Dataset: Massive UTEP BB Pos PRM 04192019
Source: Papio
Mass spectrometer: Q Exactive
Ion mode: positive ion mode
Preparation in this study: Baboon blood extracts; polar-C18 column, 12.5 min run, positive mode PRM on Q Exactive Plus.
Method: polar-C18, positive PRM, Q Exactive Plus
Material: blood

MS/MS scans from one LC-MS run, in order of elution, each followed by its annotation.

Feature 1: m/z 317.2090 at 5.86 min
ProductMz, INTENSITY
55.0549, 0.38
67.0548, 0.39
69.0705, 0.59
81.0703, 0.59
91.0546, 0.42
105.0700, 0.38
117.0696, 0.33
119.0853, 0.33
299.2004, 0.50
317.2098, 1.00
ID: Ion formula C20H29O3+; adduct and structure open.
Annotated peaks: 55.0549 C4H7+; 67.0548 C5H7+; 69.0705 C5H9+; 81.0703 C6H9+; 91.0546 C7H7+; 105.0700 C8H9+; 117.0696 C9H9+; 119.0853 C9H11+; 299.2004 C20H27O2+; 317.2098 C20H29O3+ precursor

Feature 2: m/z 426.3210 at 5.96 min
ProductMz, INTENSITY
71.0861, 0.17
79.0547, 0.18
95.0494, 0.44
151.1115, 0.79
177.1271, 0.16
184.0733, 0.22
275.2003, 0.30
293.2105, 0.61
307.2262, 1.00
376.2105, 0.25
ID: Likely formula C24H40O5 ([M+NH4]+, ion C24H44NO5+). Likely class: Fatty Acyls.
Annotated peaks: 71.0861 C5H11+; 79.0547 C6H7+; 95.0494 C6H7O+; 151.1115 C10H15O+; 177.1271 C12H17O+; 293.2105 C18H29O3+; 307.2262 C19H31O3+

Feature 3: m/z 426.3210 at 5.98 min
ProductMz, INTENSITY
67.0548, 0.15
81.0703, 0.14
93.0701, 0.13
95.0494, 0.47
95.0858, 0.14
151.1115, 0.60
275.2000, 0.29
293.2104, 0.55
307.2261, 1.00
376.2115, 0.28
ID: Likely formula C24H40O5 ([M+NH4]+, ion C24H44NO5+).
Annotated peaks: 67.0548 C5H7+; 81.0703 C6H9+; 93.0701 C7H9+; 95.0494 C6H7O+; 95.0858 C7H11+; 151.1115 C10H15O+; 293.2104 C18H29O3+; 307.2261 C19H31O3+

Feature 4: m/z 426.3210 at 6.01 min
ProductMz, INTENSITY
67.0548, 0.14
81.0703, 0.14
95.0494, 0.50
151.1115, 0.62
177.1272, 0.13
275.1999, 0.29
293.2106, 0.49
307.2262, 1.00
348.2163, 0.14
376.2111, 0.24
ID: Likely formula C24H40O5 ([M+NH4]+, ion C24H44NO5+). Likely class: Fatty Acyls.
Annotated peaks: 67.0548 C5H7+; 81.0703 C6H9+; 95.0494 C6H7O+; 151.1115 C10H15O+; 177.1272 C12H17O+; 293.2106 C18H29O3+; 307.2262 C19H31O3+

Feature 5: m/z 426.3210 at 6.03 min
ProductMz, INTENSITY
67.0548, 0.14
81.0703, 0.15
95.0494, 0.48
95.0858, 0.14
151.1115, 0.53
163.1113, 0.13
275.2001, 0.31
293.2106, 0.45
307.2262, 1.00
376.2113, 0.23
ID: Likely formula C24H40O5 ([M+NH4]+, ion C24H44NO5+).
Annotated peaks: 67.0548 C5H7+; 81.0703 C6H9+; 95.0494 C6H7O+; 95.0858 C7H11+; 151.1115 C10H15O+; 163.1113 C11H15O+; 293.2106 C18H29O3+; 307.2262 C19H31O3+

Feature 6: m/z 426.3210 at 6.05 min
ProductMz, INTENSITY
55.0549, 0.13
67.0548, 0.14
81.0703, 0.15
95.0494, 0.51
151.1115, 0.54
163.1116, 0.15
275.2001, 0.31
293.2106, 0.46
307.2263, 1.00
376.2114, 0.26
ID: Likely formula C24H40O5 ([M+NH4]+, ion C24H44NO5+).
Annotated peaks: 55.0549 C4H7+; 67.0548 C5H7+; 81.0703 C6H9+; 95.0494 C6H7O+; 151.1115 C10H15O+; 163.1116 C11H15O+; 293.2106 C18H29O3+; 307.2263 C19H31O3+

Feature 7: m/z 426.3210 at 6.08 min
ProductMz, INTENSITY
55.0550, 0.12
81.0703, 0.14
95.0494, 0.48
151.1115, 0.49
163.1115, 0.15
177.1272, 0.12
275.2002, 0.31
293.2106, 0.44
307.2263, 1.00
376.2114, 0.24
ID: Likely formula C24H40O5 ([M+NH4]+, ion C24H44NO5+).
Annotated peaks: 55.0550 C4H7+; 81.0703 C6H9+; 95.0494 C6H7O+; 151.1115 C10H15O+; 163.1115 C11H15O+; 177.1272 C12H17O+; 293.2106 C18H29O3+; 307.2263 C19H31O3+

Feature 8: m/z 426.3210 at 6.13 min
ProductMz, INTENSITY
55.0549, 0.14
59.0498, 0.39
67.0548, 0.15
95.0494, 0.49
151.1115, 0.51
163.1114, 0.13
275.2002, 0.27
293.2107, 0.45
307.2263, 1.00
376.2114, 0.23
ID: Likely formula C24H40O5 ([M+NH4]+, ion C24H44NO5+). Likely class: Fatty Acyls.
Annotated peaks: 55.0549 C4H7+; 59.0498 C3H7O+; 67.0548 C5H7+; 95.0494 C6H7O+; 151.1115 C10H15O+; 163.1114 C11H15O+; 293.2107 C18H29O3+; 307.2263 C19H31O3+

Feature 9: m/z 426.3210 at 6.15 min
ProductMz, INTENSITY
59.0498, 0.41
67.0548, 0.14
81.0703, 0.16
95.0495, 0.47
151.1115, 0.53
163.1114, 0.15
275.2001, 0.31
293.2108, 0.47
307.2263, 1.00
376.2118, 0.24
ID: Likely formula C24H40O5 ([M+NH4]+, ion C24H44NO5+). Likely class: Fatty Acyls.
Annotated peaks: 59.0498 C3H7O+; 67.0548 C5H7+; 81.0703 C6H9+; 95.0495 C6H7O+; 151.1115 C10H15O+; 163.1114 C11H15O+; 293.2108 C18H29O3+; 307.2263 C19H31O3+

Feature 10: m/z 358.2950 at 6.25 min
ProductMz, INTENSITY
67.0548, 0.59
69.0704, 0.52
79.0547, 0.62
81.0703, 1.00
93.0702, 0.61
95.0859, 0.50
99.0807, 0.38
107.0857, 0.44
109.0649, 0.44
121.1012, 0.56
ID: Ion formula C20H40NO4+; adduct and structure open.
Annotated peaks: 67.0548 C5H7+; 69.0704 C5H9+; 79.0547 C6H7+; 81.0703 C6H9+; 93.0702 C7H9+; 95.0859 C7H11+; 99.0807 C6H11O+; 107.0857 C8H11+; 109.0649 C7H9O+; 121.1012 C9H13+

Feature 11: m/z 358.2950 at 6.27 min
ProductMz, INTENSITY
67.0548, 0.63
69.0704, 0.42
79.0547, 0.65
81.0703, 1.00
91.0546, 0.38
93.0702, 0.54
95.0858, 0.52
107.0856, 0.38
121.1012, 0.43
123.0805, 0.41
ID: Ion formula C20H40NO4+; adduct and structure open.
Annotated peaks: 67.0548 C5H7+; 69.0704 C5H9+; 79.0547 C6H7+; 81.0703 C6H9+; 91.0546 C7H7+; 93.0702 C7H9+; 95.0858 C7H11+; 107.0856 C8H11+; 121.1012 C9H13+; 123.0805 C8H11O+

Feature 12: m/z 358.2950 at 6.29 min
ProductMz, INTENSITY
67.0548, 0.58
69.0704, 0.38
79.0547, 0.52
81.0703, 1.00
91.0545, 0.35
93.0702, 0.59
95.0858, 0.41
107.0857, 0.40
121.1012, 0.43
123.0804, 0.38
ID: Level 3: related to the [M+NH4]+ ion of 14-hydroxy-14-(hydroxymethyl)-5,9-dimethyltetracyclo[11.2.1.0,.0,]hexadecane-5-carboxylic acid, CC1(C(=O)O)CCCC2(C)C3CCC4CC3(CCC12)CC4(O)CO, with +H4 (+4.0313 Da). (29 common, 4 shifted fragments) That gives C20H36O4 ([M+NH4]+). Probably four more hydrogens; the site is not known. Treat the relationship as a lead only.
Annotated peaks: 67.0548 C5H7+; 69.0704 C5H9+; 79.0547 C6H7+; 81.0703 C6H9+; 91.0545 C7H7+; 93.0702 C7H9+; 95.0858 C7H11+; 107.0857 C8H11+; 121.1012 C9H13+; 123.0804 C8H11O+

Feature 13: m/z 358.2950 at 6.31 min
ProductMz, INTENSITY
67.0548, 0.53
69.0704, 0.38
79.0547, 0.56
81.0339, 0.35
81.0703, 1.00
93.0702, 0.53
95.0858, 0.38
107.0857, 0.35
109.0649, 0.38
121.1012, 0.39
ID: Level 3: related to the [M+NH4]+ ion of 14-hydroxy-14-(hydroxymethyl)-5,9-dimethyltetracyclo[11.2.1.0,.0,]hexadecane-5-carboxylic acid, CC1(C(=O)O)CCCC2(C)C3CCC4CC3(CCC12)CC4(O)CO, with +H4 (+4.0313 Da). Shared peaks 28, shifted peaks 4. Formula C20H36O4, [M+NH4]+. The scaffold is a hypothesis.
Annotated peaks: 67.0548 C5H7+; 69.0704 C5H9+; 79.0547 C6H7+; 81.0703 C6H9+; 93.0702 C7H9+; 95.0858 C7H11+; 107.0857 C8H11+; 109.0649 C7H9O+; 121.1012 C9H13+

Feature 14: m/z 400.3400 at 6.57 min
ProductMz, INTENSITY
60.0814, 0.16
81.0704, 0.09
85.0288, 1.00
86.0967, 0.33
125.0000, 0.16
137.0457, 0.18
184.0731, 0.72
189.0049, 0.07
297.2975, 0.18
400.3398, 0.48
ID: [M+H]+ of CAR 16:0, C23H45NO4 (rule-based lipid annotation). The spectrum gives chain length, not branching or attachment site.
Annotated peaks: 60.0814 C3H10N+; 81.0704 C6H9+; 85.0288 C4H5O2+; 86.0967 C5H12N+; 400.3398 C23H46NO4+ precursor

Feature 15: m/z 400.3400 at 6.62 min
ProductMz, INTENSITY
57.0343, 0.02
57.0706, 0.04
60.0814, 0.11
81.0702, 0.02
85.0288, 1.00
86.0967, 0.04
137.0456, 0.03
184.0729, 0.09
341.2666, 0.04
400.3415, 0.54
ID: Ion formula C23H46NO4+; adduct and structure open. Likely class: Fatty Acyls.
Annotated peaks: 60.0814 C3H10N+; 85.0288 C4H5O2+; 86.0967 C5H12N+; 341.2666 C20H37O4+; 400.3415 C23H46NO4+ precursor

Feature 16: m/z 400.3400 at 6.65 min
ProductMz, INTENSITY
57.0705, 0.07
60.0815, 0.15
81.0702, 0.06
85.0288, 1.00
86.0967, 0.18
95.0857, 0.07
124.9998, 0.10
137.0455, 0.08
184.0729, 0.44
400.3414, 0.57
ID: Fragments are those of a acylcarnitine. Mass fits CAR 16:0, C23H45NO4, as [M+H]+.
Annotated peaks: 57.0705 C4H9+; 60.0815 C3H10N+; 81.0702 C6H9+; 85.0288 C4H5O2+; 86.0967 C5H12N+; 95.0857 C7H11+; 400.3414 C23H46NO4+ precursor

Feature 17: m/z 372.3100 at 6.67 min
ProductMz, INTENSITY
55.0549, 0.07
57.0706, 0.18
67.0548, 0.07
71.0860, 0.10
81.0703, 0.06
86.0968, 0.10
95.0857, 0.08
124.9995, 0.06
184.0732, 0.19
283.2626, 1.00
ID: Ion formula C21H42NO4+; adduct and structure open.
Annotated peaks: 55.0549 C4H7+; 57.0706 C4H9+; 67.0548 C5H7+; 71.0860 C5H11+; 81.0703 C6H9+; 86.0968 C5H12N+; 95.0857 C7H11+; 283.2626 C18H35O2+

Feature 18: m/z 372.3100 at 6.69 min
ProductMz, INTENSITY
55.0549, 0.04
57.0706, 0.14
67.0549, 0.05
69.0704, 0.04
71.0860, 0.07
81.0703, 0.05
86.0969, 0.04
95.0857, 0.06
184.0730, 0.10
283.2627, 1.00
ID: Ion formula C21H42NO4+; adduct and structure open.
Annotated peaks: 57.0706 C4H9+; 67.0549 C5H7+; 71.0860 C5H11+; 81.0703 C6H9+; 86.0969 C5H12N+; 95.0857 C7H11+; 283.2627 C18H35O2+

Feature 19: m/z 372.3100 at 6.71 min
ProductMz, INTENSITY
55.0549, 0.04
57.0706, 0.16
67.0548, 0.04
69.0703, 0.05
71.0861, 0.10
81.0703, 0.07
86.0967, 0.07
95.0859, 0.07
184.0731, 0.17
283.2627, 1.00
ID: Ion formula C21H42NO4+; adduct and structure open.
Annotated peaks: 57.0706 C4H9+; 67.0548 C5H7+; 69.0703 C5H9+; 71.0861 C5H11+; 81.0703 C6H9+; 86.0967 C5H12N+; 95.0859 C7H11+; 283.2627 C18H35O2+

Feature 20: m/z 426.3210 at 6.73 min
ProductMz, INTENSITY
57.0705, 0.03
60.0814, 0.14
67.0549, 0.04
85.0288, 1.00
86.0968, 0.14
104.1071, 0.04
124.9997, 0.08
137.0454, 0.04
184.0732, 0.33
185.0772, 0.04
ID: Level 3: CAR 17:2;O | C24H43NO5 | [M+H]+. The places of the oxygens and of any double bond are not determined.
Annotated peaks: 60.0814 C3H10N+; 85.0288 C4H5O2+; 86.0968 C5H12N+; 104.1071 C5H14NO+; 137.0454 C4H9O5+

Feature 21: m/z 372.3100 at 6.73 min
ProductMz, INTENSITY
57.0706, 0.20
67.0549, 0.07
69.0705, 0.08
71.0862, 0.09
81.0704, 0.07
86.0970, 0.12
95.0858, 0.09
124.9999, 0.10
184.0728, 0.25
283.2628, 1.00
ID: Ion formula C21H42NO4+; adduct and structure open.
Annotated peaks: 57.0706 C4H9+; 67.0549 C5H7+; 69.0705 C5H9+; 71.0862 C5H11+; 81.0704 C6H9+; 86.0970 C5H12N+; 95.0858 C7H11+; 283.2628 C18H35O2+

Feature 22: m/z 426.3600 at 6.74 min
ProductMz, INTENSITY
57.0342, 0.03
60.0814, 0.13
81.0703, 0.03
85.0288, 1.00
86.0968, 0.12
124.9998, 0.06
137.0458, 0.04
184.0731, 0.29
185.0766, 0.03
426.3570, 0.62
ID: [M+H]+ of CAR 18:1, C25H47NO4 (rule-based lipid annotation). Double-bond position and branching are not determined.
Annotated peaks: 60.0814 C3H10N+; 85.0288 C4H5O2+; 86.0968 C5H12N+; 426.3570 C25H48NO4+ precursor

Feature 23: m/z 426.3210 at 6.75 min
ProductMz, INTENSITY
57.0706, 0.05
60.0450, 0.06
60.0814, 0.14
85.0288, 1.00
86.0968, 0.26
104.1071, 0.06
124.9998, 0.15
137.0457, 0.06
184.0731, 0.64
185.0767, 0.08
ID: Fragments are those of a acylcarnitine. Mass fits CAR 17:2;O, C24H43NO5, as [M+H]+.
Annotated peaks: 57.0706 C4H9+; 60.0450 C2H6NO+; 60.0814 C3H10N+; 85.0288 C4H5O2+; 86.0968 C5H12N+; 104.1071 C5H14NO+; 137.0457 C4H9O5+

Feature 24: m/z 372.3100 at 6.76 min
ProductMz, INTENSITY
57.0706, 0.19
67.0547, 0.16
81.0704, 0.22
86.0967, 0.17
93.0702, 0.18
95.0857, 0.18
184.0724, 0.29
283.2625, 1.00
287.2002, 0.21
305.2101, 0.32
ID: Ion formula C21H42NO4+; adduct and structure open.
Annotated peaks: 57.0706 C4H9+; 67.0547 C5H7+; 81.0704 C6H9+; 86.0967 C5H12N+; 93.0702 C7H9+; 95.0857 C7H11+; 283.2625 C18H35O2+

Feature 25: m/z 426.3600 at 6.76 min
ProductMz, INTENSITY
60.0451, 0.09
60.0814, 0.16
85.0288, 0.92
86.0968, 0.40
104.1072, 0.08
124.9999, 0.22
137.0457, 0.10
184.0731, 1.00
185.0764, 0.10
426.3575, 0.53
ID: CAR 18:1, C25H47NO4, [M+H]+; acylcarnitine by its class-specific fragments.
Annotated peaks: 60.0451 C2H6NO+; 60.0814 C3H10N+; 85.0288 C4H5O2+; 86.0968 C5H12N+; 104.1072 C5H14NO+; 426.3575 C25H48NO4+ precursor

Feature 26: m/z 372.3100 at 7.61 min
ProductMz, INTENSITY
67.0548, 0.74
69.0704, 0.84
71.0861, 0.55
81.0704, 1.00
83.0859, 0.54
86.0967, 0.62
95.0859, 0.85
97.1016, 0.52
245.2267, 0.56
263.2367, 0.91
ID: Ion C21H42NO4+; neutral C19H38O4, RDBE 1; structure open.
Annotated peaks: 67.0548 C5H7+; 69.0704 C5H9+; 71.0861 C5H11+; 81.0704 C6H9+; 83.0859 C6H11+; 86.0967 C5H12N+; 95.0859 C7H11+; 97.1016 C7H13+; 245.2267 C18H29+; 263.2367 C18H31O+

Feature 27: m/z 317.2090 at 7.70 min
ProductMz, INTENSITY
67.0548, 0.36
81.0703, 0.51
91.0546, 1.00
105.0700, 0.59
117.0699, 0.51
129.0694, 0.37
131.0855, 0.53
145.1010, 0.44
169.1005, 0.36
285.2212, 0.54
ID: Ion formula probably C20H29O3+.
Annotated peaks: 67.0548 C5H7+; 81.0703 C6H9+; 91.0546 C7H7+; 105.0700 C8H9+; 117.0699 C9H9+; 129.0694 C10H9+; 131.0855 C10H11+; 145.1010 C11H13+; 169.1005 C13H13+

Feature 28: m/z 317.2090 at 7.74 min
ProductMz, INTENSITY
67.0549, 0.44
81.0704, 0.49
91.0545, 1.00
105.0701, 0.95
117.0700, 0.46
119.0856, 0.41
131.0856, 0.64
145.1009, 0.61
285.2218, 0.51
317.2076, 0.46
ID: Ion formula probably C20H29O3+.
Annotated peaks: 67.0549 C5H7+; 81.0704 C6H9+; 91.0545 C7H7+; 105.0701 C8H9+; 117.0700 C9H9+; 119.0856 C9H11+; 131.0856 C10H11+; 145.1009 C11H13+

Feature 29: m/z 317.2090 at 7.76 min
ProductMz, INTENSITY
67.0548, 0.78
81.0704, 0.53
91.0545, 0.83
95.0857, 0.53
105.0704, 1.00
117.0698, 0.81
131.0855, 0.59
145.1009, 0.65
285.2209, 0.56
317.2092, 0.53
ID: Ion formula C20H29O3+; adduct and structure open.
Annotated peaks: 67.0548 C5H7+; 81.0704 C6H9+; 91.0545 C7H7+; 95.0857 C7H11+; 105.0704 C8H9+; 117.0698 C9H9+; 131.0855 C10H11+; 145.1009 C11H13+; 317.2092 C20H29O3+ precursor

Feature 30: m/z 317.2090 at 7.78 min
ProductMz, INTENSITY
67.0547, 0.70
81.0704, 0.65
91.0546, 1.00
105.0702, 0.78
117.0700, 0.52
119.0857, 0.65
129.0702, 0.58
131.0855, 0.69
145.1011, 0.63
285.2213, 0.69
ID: Ion formula probably C20H29O3+.
Annotated peaks: 67.0547 C5H7+; 81.0704 C6H9+; 91.0546 C7H7+; 105.0702 C8H9+; 117.0700 C9H9+; 119.0857 C9H11+; 129.0702 C10H9+; 131.0855 C10H11+; 145.1011 C11H13+

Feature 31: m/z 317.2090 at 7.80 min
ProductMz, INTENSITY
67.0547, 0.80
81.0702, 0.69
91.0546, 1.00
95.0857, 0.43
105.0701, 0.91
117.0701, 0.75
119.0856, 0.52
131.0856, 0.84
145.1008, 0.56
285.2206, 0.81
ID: Ion formula probably C20H29O3+.
Annotated peaks: 67.0547 C5H7+; 81.0702 C6H9+; 91.0546 C7H7+; 95.0857 C7H11+; 105.0701 C8H9+; 117.0701 C9H9+; 119.0856 C9H11+; 131.0856 C10H11+; 145.1008 C11H13+

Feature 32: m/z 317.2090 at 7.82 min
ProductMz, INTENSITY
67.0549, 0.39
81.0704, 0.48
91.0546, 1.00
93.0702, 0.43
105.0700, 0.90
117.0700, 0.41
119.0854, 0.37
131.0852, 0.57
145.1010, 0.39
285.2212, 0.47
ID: Ion formula probably C20H29O3+.
Annotated peaks: 67.0549 C5H7+; 81.0704 C6H9+; 91.0546 C7H7+; 93.0702 C7H9+; 105.0700 C8H9+; 117.0700 C9H9+; 119.0854 C9H11+; 131.0852 C10H11+; 145.1010 C11H13+

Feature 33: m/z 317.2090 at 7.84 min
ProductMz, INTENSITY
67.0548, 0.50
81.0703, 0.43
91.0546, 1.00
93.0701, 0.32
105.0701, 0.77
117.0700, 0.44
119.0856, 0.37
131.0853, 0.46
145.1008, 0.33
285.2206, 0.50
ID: Ion formula probably C20H29O3+.
Annotated peaks: 67.0548 C5H7+; 81.0703 C6H9+; 91.0546 C7H7+; 93.0701 C7H9+; 105.0701 C8H9+; 117.0700 C9H9+; 119.0856 C9H11+; 131.0853 C10H11+; 145.1008 C11H13+

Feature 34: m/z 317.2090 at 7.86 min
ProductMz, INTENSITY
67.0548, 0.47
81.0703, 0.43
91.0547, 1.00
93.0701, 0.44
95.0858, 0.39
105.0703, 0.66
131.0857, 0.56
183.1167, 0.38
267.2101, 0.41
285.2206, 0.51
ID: Ion formula probably C20H29O3+.
Annotated peaks: 67.0548 C5H7+; 81.0703 C6H9+; 91.0547 C7H7+; 93.0701 C7H9+; 95.0858 C7H11+; 105.0703 C8H9+; 131.0857 C10H11+; 183.1167 C14H15+

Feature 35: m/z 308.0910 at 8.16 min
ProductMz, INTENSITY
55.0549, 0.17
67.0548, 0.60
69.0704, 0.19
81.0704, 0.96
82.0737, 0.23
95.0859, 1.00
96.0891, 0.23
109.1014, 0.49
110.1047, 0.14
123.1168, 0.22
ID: Precursor ion composition C18H14NO4+; no structure assigned.
Annotated peaks: 55.0549 C4H7+; 67.0548 C5H7+

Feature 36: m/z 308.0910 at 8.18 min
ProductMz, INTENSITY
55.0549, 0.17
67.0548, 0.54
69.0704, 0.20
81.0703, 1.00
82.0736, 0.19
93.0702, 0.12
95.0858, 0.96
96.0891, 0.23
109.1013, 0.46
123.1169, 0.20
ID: The ion is best explained as C18H14NO4+.
Annotated peaks: 55.0549 C4H7+; 67.0548 C5H7+

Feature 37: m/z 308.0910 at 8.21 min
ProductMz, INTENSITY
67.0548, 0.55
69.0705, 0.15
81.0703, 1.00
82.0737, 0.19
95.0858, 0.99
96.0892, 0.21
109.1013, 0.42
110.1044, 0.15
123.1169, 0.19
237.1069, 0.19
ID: Formula only (level 4): ion C18H14NO4+; adduct uncertain.
Annotated peaks: 67.0548 C5H7+

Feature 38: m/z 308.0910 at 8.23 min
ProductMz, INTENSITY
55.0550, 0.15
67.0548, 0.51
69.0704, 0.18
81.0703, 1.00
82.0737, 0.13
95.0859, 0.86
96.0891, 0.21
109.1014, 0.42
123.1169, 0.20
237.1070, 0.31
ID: Precursor ion composition C18H14NO4+; no structure assigned.
Annotated peaks: 55.0550 C4H7+; 67.0548 C5H7+

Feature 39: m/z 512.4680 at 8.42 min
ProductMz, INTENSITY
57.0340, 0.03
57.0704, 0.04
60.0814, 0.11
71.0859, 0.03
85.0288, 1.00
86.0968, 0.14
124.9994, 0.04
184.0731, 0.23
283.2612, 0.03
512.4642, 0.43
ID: Fragments are those of a acylcarnitine. Mass fits CAR 24:0, C31H61NO4, as [M+H]+.
Annotated peaks: 60.0814 C3H10N+; 85.0288 C4H5O2+; 86.0968 C5H12N+; 512.4642 C31H62NO4+ precursor

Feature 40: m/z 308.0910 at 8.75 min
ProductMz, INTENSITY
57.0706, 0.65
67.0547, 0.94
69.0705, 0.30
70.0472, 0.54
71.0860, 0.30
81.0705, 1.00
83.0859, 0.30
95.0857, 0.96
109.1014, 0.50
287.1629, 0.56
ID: Level 4: C18H14NO4+.
Annotated peaks: 67.0547 C5H7+
